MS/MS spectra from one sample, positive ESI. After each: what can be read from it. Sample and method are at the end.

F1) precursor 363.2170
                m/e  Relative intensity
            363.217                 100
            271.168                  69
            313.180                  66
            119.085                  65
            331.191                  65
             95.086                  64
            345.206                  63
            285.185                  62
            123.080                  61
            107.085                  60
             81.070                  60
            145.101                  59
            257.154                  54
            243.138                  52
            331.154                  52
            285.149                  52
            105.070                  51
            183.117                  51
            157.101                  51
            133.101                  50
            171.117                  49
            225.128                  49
Ion C21H31O5+, likely [M+H]+ of C21H30O5; structure open. It comes off at 9.5 min.
Peak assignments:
363.217 precursor
345.206 C21H29O4+ loss of H2O
331.191 C20H27O4+ loss of CH4O
313.180 C20H25O3+ loss of CH6O2
285.185 C19H25O2+ loss of C2H6O3
285.149 C18H21O3+ loss of C3H10O2
271.168 C18H23O2+ loss of C3H8O3
257.154 C17H21O2+
243.138 C16H19O2+
183.117 C14H15+
171.117 C13H15+
157.101 C12H13+
145.101 C11H13+
123.080 C8H11O+
119.085 C9H11+
107.085 C8H11+
105.070 C8H9+
95.086 C7H11+
81.070 C6H9+

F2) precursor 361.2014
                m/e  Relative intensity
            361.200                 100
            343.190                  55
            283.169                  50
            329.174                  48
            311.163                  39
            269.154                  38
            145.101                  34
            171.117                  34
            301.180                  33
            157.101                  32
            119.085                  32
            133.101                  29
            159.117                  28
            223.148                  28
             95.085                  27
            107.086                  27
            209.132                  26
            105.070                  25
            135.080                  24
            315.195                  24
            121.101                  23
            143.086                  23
Ion formula C21H29O5+; adduct and structure open. It comes off at 9.5 min.
Peak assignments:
361.200 precursor
343.190 C21H27O4+ loss of H2O
329.174 C20H25O4+ loss of CH4O
315.195 C20H27O3+ loss of CH2O2
311.163 C20H23O3+ loss of CH6O2
301.180 C19H25O3+ loss of C2H4O2
283.169 C19H23O2+ loss of C2H6O3
269.154 C18H21O2+ loss of C3H8O3
223.148 C17H19+
209.132 C16H17+
171.117 C13H15+
159.117 C12H15+
157.101 C12H13+
145.101 C11H13+
143.086 C11H11+
135.080 C9H11O+
121.101 C9H13+
119.085 C9H11+
107.086 C8H11+
105.070 C8H9+
95.085 C7H11+

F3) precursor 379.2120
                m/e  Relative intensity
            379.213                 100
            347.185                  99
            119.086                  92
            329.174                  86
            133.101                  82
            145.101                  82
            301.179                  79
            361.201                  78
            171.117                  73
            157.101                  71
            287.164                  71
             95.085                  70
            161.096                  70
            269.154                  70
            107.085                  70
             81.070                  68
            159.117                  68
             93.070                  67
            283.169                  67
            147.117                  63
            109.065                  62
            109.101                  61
Ion formula C21H31O6+; adduct and structure open. It comes off at 9.5 min.
Peak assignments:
379.213 precursor
361.201 C21H29O5+ loss of H2O
347.185 C20H27O5+ loss of CH4O
329.174 C20H25O4+ loss of CH6O2
301.179 C19H25O3+ loss of C2H6O3
287.164 C18H23O3+ loss of C3H8O3
283.169 C19H23O2+ loss of C2H8O4
269.154 C18H21O2+
171.117 C13H15+
161.096 C11H13O+
159.117 C12H15+
157.101 C12H13+
147.117 C11H15+
145.101 C11H13+
119.086 C9H11+
109.101 C8H13+
109.065 C7H9O+
107.085 C8H11+
95.085 C7H11+
93.070 C7H9+
81.070 C6H9+

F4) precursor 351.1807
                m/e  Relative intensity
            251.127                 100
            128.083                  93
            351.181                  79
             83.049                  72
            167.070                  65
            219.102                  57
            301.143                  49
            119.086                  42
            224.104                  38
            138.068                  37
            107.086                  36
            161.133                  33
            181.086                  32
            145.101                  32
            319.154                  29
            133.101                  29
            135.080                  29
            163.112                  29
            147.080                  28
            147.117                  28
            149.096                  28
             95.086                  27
Ion formula C19H27O6+; adduct and structure open. It comes off at 9.6 min.
Peak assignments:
351.181 precursor
319.154 C18H23O5+ loss of CH4O
301.143 C18H21O4+ loss of CH6O2
251.127 C14H19O4+
224.104 C12H16O4+•
219.102 C13H15O3+
181.086 C10H13O3+
167.070 C9H11O3+
163.112 C11H15O+
161.133 C12H17+
149.096 C10H13O+
147.117 C11H15+
147.080 C10H11O+
145.101 C11H13+
138.068 C8H10O2+•
135.080 C9H11O+
119.086 C9H11+
107.086 C8H11+
95.086 C7H11+
83.049 C5H7O+

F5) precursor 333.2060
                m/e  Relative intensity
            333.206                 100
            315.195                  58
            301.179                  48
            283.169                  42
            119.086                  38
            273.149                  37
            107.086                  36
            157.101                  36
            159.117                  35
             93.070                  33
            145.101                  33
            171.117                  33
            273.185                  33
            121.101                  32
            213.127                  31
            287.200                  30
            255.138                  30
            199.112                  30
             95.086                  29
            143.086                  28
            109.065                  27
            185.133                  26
Ion formula C20H29O4+; adduct and structure open. It comes off at 9.6 min.
Peak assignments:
333.206 precursor
315.195 C20H27O3+ loss of H2O
301.179 C19H25O3+ loss of CH4O
287.200 C19H27O2+ loss of CH2O2
283.169 C19H23O2+ loss of CH6O2
273.185 C18H25O2+ loss of C2H4O2
273.149 C17H21O3+ loss of C3H8O
255.138 C17H19O2+ loss of C3H10O2
213.127 C15H17O+
199.112 C14H15O+
185.133 C14H17+
171.117 C13H15+
159.117 C12H15+
157.101 C12H13+
145.101 C11H13+
143.086 C11H11+
121.101 C9H13+
119.086 C9H11+
109.065 C7H9O+
107.086 C8H11+
95.086 C7H11+
93.070 C7H9+

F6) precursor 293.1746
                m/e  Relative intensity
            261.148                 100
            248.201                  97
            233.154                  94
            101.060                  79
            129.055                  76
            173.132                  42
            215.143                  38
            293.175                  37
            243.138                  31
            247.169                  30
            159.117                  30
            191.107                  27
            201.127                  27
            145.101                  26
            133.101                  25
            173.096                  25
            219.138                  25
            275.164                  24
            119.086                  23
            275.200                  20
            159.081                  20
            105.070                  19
Ion formula C17H25O4+; adduct and structure open. It comes off at 9.6 min.
Peak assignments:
293.175 precursor
275.164 C17H23O3+ loss of H2O
261.148 C16H21O3+ loss of CH4O
247.169 C16H23O2+ loss of CH2O2
243.138 C16H19O2+ loss of CH6O2
233.154 C15H21O2+ loss of C2H4O2
219.138 C14H19O2+ loss of C3H6O2
215.143 C15H19O+ loss of C2H6O3
201.127 C14H17O+ loss of C3H8O3
191.107 C12H15O2+
173.132 C13H17+
173.096 C12H13O+
159.117 C12H15+
159.081 C11H11O+
145.101 C11H13+
129.055 C6H9O3+
119.086 C9H11+
105.070 C8H9+
101.060 C5H9O2+

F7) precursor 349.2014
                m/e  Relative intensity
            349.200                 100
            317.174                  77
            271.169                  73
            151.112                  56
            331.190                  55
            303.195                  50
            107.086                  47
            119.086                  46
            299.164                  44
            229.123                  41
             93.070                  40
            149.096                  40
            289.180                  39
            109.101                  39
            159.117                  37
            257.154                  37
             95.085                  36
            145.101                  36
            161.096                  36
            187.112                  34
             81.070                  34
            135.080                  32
Ion formula C20H29O5+; adduct and structure open. It comes off at 9.6 min.
Peak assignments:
349.200 precursor
331.190 C20H27O4+ loss of H2O
317.174 C19H25O4+ loss of CH4O
303.195 C19H27O3+ loss of CH2O2
299.164 C19H23O3+ loss of CH6O2
289.180 C18H25O3+ loss of C2H4O2
271.169 C18H23O2+ loss of C2H6O3
257.154 C17H21O2+ loss of C3H8O3
229.123 C15H17O2+
187.112 C13H15O+
161.096 C11H13O+
159.117 C12H15+
151.112 C10H15O+
149.096 C10H13O+
145.101 C11H13+
135.080 C9H11O+
119.086 C9H11+
109.101 C8H13+
107.086 C8H11+
95.085 C7H11+
93.070 C7H9+
81.070 C6H9+

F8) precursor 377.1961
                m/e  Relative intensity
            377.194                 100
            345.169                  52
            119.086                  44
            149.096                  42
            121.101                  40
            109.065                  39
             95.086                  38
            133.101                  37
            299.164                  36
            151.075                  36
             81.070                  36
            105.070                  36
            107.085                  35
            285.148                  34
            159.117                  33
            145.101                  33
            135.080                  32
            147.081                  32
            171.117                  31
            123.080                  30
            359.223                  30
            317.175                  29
Ion formula C21H29O6+; adduct and structure open. It comes off at 9.6 min.
Peak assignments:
377.194 precursor
345.169 C20H25O5+ loss of CH4O
317.175 C19H25O4+ loss of C2H4O2
299.164 C19H23O3+ loss of C2H6O3
285.148 C18H21O3+ loss of C3H8O3
171.117 C13H15+
159.117 C12H15+
151.075 C9H11O2+
149.096 C10H13O+
147.081 C10H11O+
145.101 C11H13+
135.080 C9H11O+
123.080 C8H11O+
121.101 C9H13+
119.086 C9H11+
109.065 C7H9O+
107.085 C8H11+
105.070 C8H9+
95.086 C7H11+
81.070 C6H9+

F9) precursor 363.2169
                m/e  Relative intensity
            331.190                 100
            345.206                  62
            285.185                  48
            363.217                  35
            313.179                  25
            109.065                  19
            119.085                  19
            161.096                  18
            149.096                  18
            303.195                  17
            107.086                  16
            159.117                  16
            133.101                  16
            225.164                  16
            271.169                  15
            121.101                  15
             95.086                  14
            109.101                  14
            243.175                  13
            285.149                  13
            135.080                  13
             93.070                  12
Ion formula C21H31O5+; adduct and structure open. It comes off at 9.6 min.
Peak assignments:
363.217 precursor
345.206 C21H29O4+ loss of H2O
331.190 C20H27O4+ loss of CH4O
313.179 C20H25O3+ loss of CH6O2
303.195 C19H27O3+ loss of C2H4O2
285.185 C19H25O2+ loss of C2H6O3
285.149 C18H21O3+ loss of C3H10O2
271.169 C18H23O2+ loss of C3H8O3
243.175 C17H23O+
225.164 C17H21+
161.096 C11H13O+
159.117 C12H15+
149.096 C10H13O+
135.080 C9H11O+
121.101 C9H13+
119.085 C9H11+
109.101 C8H13+
109.065 C7H9O+
107.086 C8H11+
95.086 C7H11+
93.070 C7H9+

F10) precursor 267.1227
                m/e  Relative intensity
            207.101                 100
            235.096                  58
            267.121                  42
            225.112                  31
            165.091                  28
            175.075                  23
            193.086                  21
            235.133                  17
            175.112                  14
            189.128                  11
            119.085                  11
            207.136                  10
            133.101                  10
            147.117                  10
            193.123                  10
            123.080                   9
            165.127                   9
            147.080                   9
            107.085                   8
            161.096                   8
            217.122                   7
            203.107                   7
Ion formula C14H19O5+; adduct and structure open. It comes off at 9.6 min.
Peak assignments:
267.121 precursor
235.096 C13H15O4+ loss of CH4O
225.112 C12H17O4+ loss of C2H2O
207.101 C12H15O3+ loss of C2H4O2
203.107 C13H15O2+ loss of CH2O2 + H2O
193.123 C12H17O2+ loss of C2H2O3
193.086 C11H13O3+ loss of C3H6O2
189.128 C13H17O+ loss of CH2O4
175.112 C12H15O+ loss of C2H4O4
175.075 C11H11O2+ loss of C3H8O3
165.127 C11H17O+
165.091 C10H13O2+
161.096 C11H13O+
147.117 C11H15+
147.080 C10H11O+
123.080 C8H11O+
119.085 C9H11+
107.085 C8H11+

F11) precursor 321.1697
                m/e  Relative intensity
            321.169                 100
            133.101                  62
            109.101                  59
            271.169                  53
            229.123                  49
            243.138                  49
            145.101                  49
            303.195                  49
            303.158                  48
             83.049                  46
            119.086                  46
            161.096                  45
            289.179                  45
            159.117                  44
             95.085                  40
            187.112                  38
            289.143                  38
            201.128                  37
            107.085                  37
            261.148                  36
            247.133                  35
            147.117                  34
Ion formula C18H25O5+; adduct and structure open. It comes off at 9.7 min.
Peak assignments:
321.169 precursor
303.158 C18H23O4+ loss of H2O
289.143 C17H21O4+ loss of CH4O
261.148 C16H21O3+ loss of C2H4O2
247.133 C15H19O3+ loss of C3H6O2
243.138 C16H19O2+ loss of C2H6O3
229.123 C15H17O2+ loss of C3H8O3
201.128 C14H17O+
187.112 C13H15O+
161.096 C11H13O+
159.117 C12H15+
147.117 C11H15+
145.101 C11H13+
119.086 C9H11+
109.101 C8H13+
107.085 C8H11+
95.085 C7H11+
83.049 C5H7O+

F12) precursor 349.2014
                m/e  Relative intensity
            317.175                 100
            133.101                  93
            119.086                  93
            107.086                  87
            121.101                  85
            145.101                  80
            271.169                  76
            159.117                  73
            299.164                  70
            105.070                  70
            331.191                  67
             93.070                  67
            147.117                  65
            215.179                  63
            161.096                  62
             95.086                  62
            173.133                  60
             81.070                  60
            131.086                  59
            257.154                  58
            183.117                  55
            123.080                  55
Ion formula C20H29O5+; adduct and structure open. It comes off at 9.7 min.
Peak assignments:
331.191 C20H27O4+ loss of H2O
317.175 C19H25O4+ loss of CH4O
299.164 C19H23O3+ loss of CH6O2
271.169 C18H23O2+ loss of C2H6O3
257.154 C17H21O2+ loss of C3H8O3
215.179 C16H23+
183.117 C14H15+
173.133 C13H17+
161.096 C11H13O+
159.117 C12H15+
147.117 C11H15+
145.101 C11H13+
131.086 C10H11+
123.080 C8H11O+
121.101 C9H13+
119.086 C9H11+
107.086 C8H11+
105.070 C8H9+
95.086 C7H11+
93.070 C7H9+
81.070 C6H9+

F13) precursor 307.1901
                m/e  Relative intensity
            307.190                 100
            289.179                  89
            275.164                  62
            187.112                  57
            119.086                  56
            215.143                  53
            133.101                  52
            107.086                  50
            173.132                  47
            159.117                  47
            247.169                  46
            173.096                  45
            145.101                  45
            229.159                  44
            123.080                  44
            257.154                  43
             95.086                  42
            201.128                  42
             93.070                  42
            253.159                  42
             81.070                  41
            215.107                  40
Ion formula C18H27O4+; adduct and structure open. It comes off at 9.7 min.
Peak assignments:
307.190 precursor
289.179 C18H25O3+ loss of H2O
275.164 C17H23O3+ loss of CH4O
257.154 C17H21O2+ loss of CH6O2
253.159 C18H21O+ loss of 3 H2O
247.169 C16H23O2+ loss of C2H4O2
229.159 C16H21O+ loss of C2H6O3
215.143 C15H19O+ loss of C3H8O3
201.128 C14H17O+
187.112 C13H15O+
173.132 C13H17+
173.096 C12H13O+
159.117 C12H15+
145.101 C11H13+
123.080 C8H11O+
119.086 C9H11+
107.086 C8H11+
95.086 C7H11+
93.070 C7H9+
81.070 C6H9+

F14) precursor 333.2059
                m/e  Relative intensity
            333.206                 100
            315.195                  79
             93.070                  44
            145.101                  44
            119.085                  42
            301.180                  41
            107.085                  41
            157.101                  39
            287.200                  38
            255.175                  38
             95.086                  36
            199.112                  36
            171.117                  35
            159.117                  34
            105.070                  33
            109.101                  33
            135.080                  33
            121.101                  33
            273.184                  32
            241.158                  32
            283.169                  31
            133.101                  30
Ion formula C20H29O4+; adduct and structure open. It comes off at 9.7 min.
Peak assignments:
333.206 precursor
315.195 C20H27O3+ loss of H2O
301.180 C19H25O3+ loss of CH4O
287.200 C19H27O2+ loss of CH2O2
283.169 C19H23O2+ loss of CH6O2
255.175 C18H23O+ loss of C2H6O3
241.158 C17H21O+ loss of C3H8O3
199.112 C14H15O+
171.117 C13H15+
159.117 C12H15+
157.101 C12H13+
145.101 C11H13+
135.080 C9H11O+
121.101 C9H13+
119.085 C9H11+
109.101 C8H13+
107.085 C8H11+
105.070 C8H9+
95.086 C7H11+
93.070 C7H9+

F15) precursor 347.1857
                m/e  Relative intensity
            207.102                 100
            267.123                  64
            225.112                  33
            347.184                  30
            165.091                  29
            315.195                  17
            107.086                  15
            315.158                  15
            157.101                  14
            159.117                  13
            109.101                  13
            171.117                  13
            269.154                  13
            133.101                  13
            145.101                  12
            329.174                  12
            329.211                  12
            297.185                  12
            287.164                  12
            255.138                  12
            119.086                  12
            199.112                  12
Ion formula C20H27O5+; adduct and structure open. It comes off at 9.7 min.
Peak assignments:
347.184 precursor
329.174 C20H25O4+ loss of H2O
315.158 C19H23O4+ loss of CH4O
287.164 C18H23O3+ loss of C2H4O2
269.154 C18H21O2+ loss of C2H6O3
267.123 C14H19O5+ loss of C6H8
255.138 C17H19O2+ loss of C3H8O3
225.112 C12H17O4+
207.102 C12H15O3+
199.112 C14H15O+
171.117 C13H15+
165.091 C10H13O2+
159.117 C12H15+
157.101 C12H13+
145.101 C11H13+
119.086 C9H11+
109.101 C8H13+
107.086 C8H11+

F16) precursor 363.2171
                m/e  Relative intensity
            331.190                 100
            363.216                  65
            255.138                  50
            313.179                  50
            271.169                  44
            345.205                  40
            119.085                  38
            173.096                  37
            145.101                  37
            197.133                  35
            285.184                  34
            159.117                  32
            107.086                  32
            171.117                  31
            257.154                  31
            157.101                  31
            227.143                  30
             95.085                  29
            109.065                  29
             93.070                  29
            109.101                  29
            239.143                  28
Ion formula C21H31O5+; adduct and structure open. It comes off at 9.8 min.
Peak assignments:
363.216 precursor
345.205 C21H29O4+ loss of H2O
331.190 C20H27O4+ loss of CH4O
313.179 C20H25O3+ loss of CH6O2
285.184 C19H25O2+ loss of C2H6O3
271.169 C18H23O2+ loss of C3H8O3
257.154 C17H21O2+
227.143 C16H19O+
197.133 C15H17+
173.096 C12H13O+
171.117 C13H15+
159.117 C12H15+
157.101 C12H13+
145.101 C11H13+
119.085 C9H11+
109.101 C8H13+
109.065 C7H9O+
107.086 C8H11+
95.085 C7H11+
93.070 C7H9+

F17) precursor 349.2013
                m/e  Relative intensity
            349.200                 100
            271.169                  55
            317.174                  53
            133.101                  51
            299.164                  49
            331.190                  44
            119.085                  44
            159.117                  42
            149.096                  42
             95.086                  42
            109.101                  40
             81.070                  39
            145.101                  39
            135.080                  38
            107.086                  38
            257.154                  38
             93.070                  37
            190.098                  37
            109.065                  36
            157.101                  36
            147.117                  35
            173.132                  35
Ion formula C20H29O5+; adduct and structure open. It comes off at 9.8 min.
Peak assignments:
349.200 precursor
331.190 C20H27O4+ loss of H2O
317.174 C19H25O4+ loss of CH4O
299.164 C19H23O3+ loss of CH6O2
271.169 C18H23O2+ loss of C2H6O3
257.154 C17H21O2+ loss of C3H8O3
190.098 C12H14O2+•
173.132 C13H17+
159.117 C12H15+
157.101 C12H13+
149.096 C10H13O+
147.117 C11H15+
145.101 C11H13+
135.080 C9H11O+
119.085 C9H11+
109.101 C8H13+
109.065 C7H9O+
107.086 C8H11+
95.086 C7H11+
93.070 C7H9+
81.070 C6H9+

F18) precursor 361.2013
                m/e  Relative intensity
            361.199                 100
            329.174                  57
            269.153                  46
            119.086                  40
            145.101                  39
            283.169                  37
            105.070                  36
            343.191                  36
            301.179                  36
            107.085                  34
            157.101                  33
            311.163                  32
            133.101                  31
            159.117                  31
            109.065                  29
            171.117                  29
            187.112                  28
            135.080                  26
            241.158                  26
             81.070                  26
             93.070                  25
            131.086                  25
Ion formula C21H29O5+; adduct and structure open. It comes off at 9.8 min.
Peak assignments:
361.199 precursor
343.191 C21H27O4+ loss of H2O
329.174 C20H25O4+ loss of CH4O
311.163 C20H23O3+ loss of CH6O2
301.179 C19H25O3+ loss of C2H4O2
283.169 C19H23O2+ loss of C2H6O3
269.153 C18H21O2+ loss of C3H8O3
241.158 C17H21O+
187.112 C13H15O+
171.117 C13H15+
159.117 C12H15+
157.101 C12H13+
145.101 C11H13+
135.080 C9H11O+
131.086 C10H11+
119.086 C9H11+
109.065 C7H9O+
107.085 C8H11+
105.070 C8H9+
93.070 C7H9+
81.070 C6H9+

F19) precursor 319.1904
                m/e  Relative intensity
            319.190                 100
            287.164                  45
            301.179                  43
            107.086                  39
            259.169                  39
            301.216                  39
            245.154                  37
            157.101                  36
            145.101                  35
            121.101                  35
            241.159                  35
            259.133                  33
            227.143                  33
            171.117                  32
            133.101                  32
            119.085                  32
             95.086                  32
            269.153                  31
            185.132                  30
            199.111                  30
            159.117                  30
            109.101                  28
Ion formula C19H27O4+; adduct and structure open. It comes off at 9.8 min.
Peak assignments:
319.190 precursor
301.179 C19H25O3+ loss of H2O
287.164 C18H23O3+ loss of CH4O
269.153 C18H21O2+ loss of CH6O2
259.169 C17H23O2+ loss of C2H4O2
259.133 C16H19O3+ loss of C3H8O
245.154 C16H21O2+ loss of C3H6O2
241.159 C17H21O+ loss of C2H6O3
227.143 C16H19O+ loss of C3H8O3
199.111 C14H15O+
185.132 C14H17+
171.117 C13H15+
159.117 C12H15+
157.101 C12H13+
145.101 C11H13+
121.101 C9H13+
119.085 C9H11+
109.101 C8H13+
107.086 C8H11+
95.086 C7H11+

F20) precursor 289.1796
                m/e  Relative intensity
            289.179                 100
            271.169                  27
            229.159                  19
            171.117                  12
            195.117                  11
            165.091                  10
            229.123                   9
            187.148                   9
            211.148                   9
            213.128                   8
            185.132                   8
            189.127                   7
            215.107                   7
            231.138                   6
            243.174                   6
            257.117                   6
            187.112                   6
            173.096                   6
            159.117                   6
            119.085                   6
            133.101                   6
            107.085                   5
Ion formula C18H25O3+; adduct and structure open. It comes off at 9.8 min.
Peak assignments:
289.179 precursor
271.169 C18H23O2+ loss of H2O
243.174 C17H23O+ loss of CH2O2
231.138 C15H19O2+ loss of C3H6O
229.159 C16H21O+ loss of C2H4O2
229.123 C15H17O2+ loss of C3H8O
215.107 C14H15O2+ loss of C4H10O
213.128 C15H17O+ loss of C3H8O2
211.148 C16H19+ loss of C2H6O3
195.117 C15H15+ loss of C3H10O3
189.127 C13H17O+
187.148 C14H19+
187.112 C13H15O+
185.132 C14H17+
173.096 C12H13O+
171.117 C13H15+
165.091 C10H13O2+
159.117 C12H15+
119.085 C9H11+
107.085 C8H11+

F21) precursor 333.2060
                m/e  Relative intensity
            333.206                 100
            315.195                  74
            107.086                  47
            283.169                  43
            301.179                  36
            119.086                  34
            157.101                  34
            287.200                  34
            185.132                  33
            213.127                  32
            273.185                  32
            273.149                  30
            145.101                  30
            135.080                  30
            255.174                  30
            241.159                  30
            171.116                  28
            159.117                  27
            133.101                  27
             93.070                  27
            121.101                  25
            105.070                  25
Ion formula C20H29O4+; adduct and structure open. It comes off at 9.8 min.
Peak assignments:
333.206 precursor
315.195 C20H27O3+ loss of H2O
301.179 C19H25O3+ loss of CH4O
287.200 C19H27O2+ loss of CH2O2
283.169 C19H23O2+ loss of CH6O2
273.185 C18H25O2+ loss of C2H4O2
273.149 C17H21O3+ loss of C3H8O
255.174 C18H23O+ loss of C2H6O3
241.159 C17H21O+ loss of C3H8O3
213.127 C15H17O+
185.132 C14H17+
171.116 C13H15+
159.117 C12H15+
157.101 C12H13+
145.101 C11H13+
135.080 C9H11O+
121.101 C9H13+
119.086 C9H11+
107.086 C8H11+
105.070 C8H9+
93.070 C7H9+

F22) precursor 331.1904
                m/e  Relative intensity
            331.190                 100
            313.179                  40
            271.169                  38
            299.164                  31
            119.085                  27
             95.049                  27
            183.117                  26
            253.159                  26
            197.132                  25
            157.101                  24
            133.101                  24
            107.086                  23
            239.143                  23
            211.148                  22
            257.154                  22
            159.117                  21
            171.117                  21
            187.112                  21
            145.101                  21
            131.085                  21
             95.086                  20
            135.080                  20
Ion formula C20H27O4+; adduct and structure open. It comes off at 9.8 min.
Peak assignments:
331.190 precursor
313.179 C20H25O3+ loss of H2O
299.164 C19H23O3+ loss of CH4O
271.169 C18H23O2+ loss of C2H4O2
257.154 C17H21O2+ loss of C3H6O2
253.159 C18H21O+ loss of C2H6O3
239.143 C17H19O+ loss of C3H8O3
211.148 C16H19+
197.132 C15H17+
187.112 C13H15O+
183.117 C14H15+
171.117 C13H15+
159.117 C12H15+
157.101 C12H13+
145.101 C11H13+
135.080 C9H11O+
131.085 C10H11+
119.085 C9H11+
107.086 C8H11+
95.086 C7H11+
95.049 C6H7O+

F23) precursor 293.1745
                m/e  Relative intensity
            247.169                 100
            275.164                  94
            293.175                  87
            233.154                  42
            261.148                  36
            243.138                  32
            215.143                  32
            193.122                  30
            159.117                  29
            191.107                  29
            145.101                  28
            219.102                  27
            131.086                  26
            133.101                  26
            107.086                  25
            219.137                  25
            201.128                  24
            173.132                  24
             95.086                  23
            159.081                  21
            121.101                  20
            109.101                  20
Ion C17H25O4+, likely [M+H]+ of C17H24O4; structure open. It comes off at 9.8 min.
Peak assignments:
293.175 precursor
275.164 C17H23O3+ loss of H2O
261.148 C16H21O3+ loss of CH4O
247.169 C16H23O2+ loss of CH2O2
243.138 C16H19O2+ loss of CH6O2
233.154 C15H21O2+ loss of C2H4O2
219.137 C14H19O2+ loss of C3H6O2
219.102 C13H15O3+ loss of C4H10O
215.143 C15H19O+ loss of C2H6O3
201.128 C14H17O+ loss of C3H8O3
193.122 C12H17O2+
191.107 C12H15O2+
173.132 C13H17+
159.117 C12H15+
159.081 C11H11O+
145.101 C11H13+
131.086 C10H11+
121.101 C9H13+
109.101 C8H13+
107.086 C8H11+
95.086 C7H11+

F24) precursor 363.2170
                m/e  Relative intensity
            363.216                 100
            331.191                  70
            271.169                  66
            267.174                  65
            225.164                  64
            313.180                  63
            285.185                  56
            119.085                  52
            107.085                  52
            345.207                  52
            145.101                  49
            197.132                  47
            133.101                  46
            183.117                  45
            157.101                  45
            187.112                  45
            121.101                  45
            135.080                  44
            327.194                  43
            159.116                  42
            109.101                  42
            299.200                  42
Ion formula C21H31O5+; adduct and structure open. It comes off at 9.9 min.
Peak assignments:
363.216 precursor
345.207 C21H29O4+ loss of H2O
331.191 C20H27O4+ loss of CH4O
327.194 C21H27O3+ loss of 2 H2O
313.180 C20H25O3+ loss of CH6O2
299.200 C20H27O2+ loss of CH2O2 + H2O
285.185 C19H25O2+ loss of C2H6O3
271.169 C18H23O2+ loss of C3H8O3
267.174 C19H23O+ loss of C2H8O4
225.164 C17H21+
197.132 C15H17+
187.112 C13H15O+
183.117 C14H15+
159.116 C12H15+
157.101 C12H13+
145.101 C11H13+
135.080 C9H11O+
121.101 C9H13+
119.085 C9H11+
109.101 C8H13+
107.085 C8H11+

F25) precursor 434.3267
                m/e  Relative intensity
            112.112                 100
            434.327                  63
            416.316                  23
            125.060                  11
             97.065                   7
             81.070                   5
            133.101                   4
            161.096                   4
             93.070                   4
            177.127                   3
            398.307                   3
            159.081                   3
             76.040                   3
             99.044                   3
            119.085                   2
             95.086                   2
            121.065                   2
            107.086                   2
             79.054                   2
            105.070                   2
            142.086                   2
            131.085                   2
Ion formula C26H44NO4+; adduct and structure open. It comes off at 9.9 min.
Peak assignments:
434.327 precursor
416.316 C26H42NO3+ loss of H2O
125.060 C7H9O2+
112.112 C7H14N+
97.065 C6H9O+
81.070 C6H9+

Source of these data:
Source given for the study: environmental samples
Mass spectrometer: Q Exactive
Material: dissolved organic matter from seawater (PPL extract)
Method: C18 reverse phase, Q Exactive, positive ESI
Extract: solid phase extraction (PPL), methanol
Project: Lab ETNP 2017 and 2018
